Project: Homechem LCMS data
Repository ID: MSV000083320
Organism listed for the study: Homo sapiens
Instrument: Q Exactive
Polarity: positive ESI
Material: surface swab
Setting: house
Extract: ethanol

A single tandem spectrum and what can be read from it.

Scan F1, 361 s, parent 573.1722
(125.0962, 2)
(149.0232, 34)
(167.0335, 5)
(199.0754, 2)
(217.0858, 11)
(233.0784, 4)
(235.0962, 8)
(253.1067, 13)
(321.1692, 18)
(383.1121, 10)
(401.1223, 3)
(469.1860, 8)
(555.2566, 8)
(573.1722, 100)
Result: Likely formula C30H30O10 ([M+Na]+, ion C30H30NaO10+). Another ion of the same compound would help confirm this. (p = 0.92).
Peak formulas, by exact mass: 573.1722 = C30H30NaO10+ (precursor); 469.1860 = C26H29O8+; 383.1121 = C21H19O7+; 321.1692 = C18H25O5+; 253.1067 = C13H17O5+; 235.0962 = C13H15O4+; 233.0784 = C11H14NaO4+; 217.0858 = C13H13O3+; 199.0754 = C13H11O2+; 167.0335 = C8H7O4+; 149.0232 = C8H5O3+
